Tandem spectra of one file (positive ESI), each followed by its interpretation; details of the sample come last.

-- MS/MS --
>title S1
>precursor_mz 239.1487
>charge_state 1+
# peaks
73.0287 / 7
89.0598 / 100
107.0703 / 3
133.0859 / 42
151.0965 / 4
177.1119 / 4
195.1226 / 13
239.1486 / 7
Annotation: The ion is C10H23O6+. Class: Organooxygen compounds. Possibly formed in the source. Observed at 98 s.

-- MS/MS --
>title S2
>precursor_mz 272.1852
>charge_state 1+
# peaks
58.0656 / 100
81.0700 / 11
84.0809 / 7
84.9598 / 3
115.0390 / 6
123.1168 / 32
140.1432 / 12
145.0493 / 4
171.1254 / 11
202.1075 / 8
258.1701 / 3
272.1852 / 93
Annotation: C14H26NO4+; most likely C14H25NO4 as [M+H]+. No structure assigned. Observed at 100 s.
Ranked candidates for C14H25NO4 [M+H]+: COC(=O)CCC(=O)OC1CC(C)(C)NC(C)(C)C1: 0.25; CC1(C)CC(OC(=O)CCCC(=O)O)CC(C)(C)N1: 0.23; CC(CC(=O)OC1CC(C)(C)NC(C)(C)C1)C(=O)O: 0.04; something else: 0.48

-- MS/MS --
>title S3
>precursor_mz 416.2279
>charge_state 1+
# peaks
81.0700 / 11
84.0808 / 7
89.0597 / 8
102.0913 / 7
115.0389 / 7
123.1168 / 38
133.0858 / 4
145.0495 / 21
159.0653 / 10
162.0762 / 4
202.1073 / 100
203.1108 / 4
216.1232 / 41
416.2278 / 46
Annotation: C20H34NO8+; most likely C20H33NO8 as [M+H]+. No structure assigned. Observed at 116 s.

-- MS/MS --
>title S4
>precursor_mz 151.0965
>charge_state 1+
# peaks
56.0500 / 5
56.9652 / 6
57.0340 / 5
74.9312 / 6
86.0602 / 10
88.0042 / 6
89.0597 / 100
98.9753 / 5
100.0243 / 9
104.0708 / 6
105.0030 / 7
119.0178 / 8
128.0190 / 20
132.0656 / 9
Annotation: C6H15O4+; most likely C6H14O4 as [M+H]+. No structure assigned. Observed at 116 s.
Ranked candidates for C6H14O4 [M+H]+: Triethylene glycol, OCCOCCOCCO: 0.54; something else: 0.46

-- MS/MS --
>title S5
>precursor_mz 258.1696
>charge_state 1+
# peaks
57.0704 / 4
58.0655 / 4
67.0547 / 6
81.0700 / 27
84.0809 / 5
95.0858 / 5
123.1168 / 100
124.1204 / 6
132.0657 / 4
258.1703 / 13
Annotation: The ion is C13H24NO4+. Observed at 118 s.

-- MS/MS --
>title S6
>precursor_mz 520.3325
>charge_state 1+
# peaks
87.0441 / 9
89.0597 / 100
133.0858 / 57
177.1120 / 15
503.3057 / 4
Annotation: [M+NH4]+, C22H46O12, OCCOCCOCCOCCOCCOCCOCCOCCOCCOCCOCCO, undecaethylene glycol [level 2]. Observed at 121 s.

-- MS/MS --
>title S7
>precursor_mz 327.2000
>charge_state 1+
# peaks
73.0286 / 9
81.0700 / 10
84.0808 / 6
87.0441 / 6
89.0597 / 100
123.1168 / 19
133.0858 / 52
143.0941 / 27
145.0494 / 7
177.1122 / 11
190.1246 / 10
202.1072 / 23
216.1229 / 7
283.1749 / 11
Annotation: The ion is C14H31O8+. Possibly formed in the source. Observed at 121 s.

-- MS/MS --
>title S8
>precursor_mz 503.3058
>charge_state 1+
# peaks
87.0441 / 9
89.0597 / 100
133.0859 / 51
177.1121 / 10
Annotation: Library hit: undecaethylene glycol; C22H46O12; [M+H]+; OCCOCCOCCOCCOCCOCCOCCOCCOCCOCCOCCO. Observed at 122 s.

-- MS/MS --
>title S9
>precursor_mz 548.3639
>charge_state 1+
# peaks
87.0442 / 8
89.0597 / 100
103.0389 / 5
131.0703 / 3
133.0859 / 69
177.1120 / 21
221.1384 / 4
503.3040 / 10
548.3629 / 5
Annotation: C24H54NO12+; most likely C24H50O12 as [M+NH4]+. No structure assigned. Observed at 123 s.
Ranked candidates for C24H50O12 [M+NH4]+: CCOCCOCCOCCOCCOCCOCCOCCOCCOCCOCCOCCO (in silico): 0.13; something else: 0.87

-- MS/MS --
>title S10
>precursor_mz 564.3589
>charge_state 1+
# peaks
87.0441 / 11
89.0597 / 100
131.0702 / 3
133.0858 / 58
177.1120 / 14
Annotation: [M+NH4]+, C24H50O13, OCCOCCOCCOCCOCCOCCOCCOCCOCCOCCOCCOCCO, dodecaethylene glycol [level 2] A positional isomer or stereoisomer could give the same spectrum. Observed at 125 s.

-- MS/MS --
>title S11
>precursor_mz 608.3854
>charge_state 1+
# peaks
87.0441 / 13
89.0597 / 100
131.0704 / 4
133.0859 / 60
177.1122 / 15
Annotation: C26H54O14, [M+NH4]+: HO-PEG13-OH or an isomer (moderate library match). OCCOCCOCCOCCOCCOCCOCCOCCOCCOCCOCCOCCOCCO. Observed at 129 s.

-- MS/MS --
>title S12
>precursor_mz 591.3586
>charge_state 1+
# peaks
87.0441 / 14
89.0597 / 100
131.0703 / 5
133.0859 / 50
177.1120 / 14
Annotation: [M+H]+ of HO-PEG13-OH (C26H54O14); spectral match. OCCOCCOCCOCCOCCOCCOCCOCCOCCOCCOCCOCCOCCO Isomers are not excluded. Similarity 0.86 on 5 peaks. Observed at 129 s.

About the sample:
Mass spectrometer: Q Exactive
Sample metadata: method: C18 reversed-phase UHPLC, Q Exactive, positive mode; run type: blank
Project: EMP 500 Metabolomics
Keywords: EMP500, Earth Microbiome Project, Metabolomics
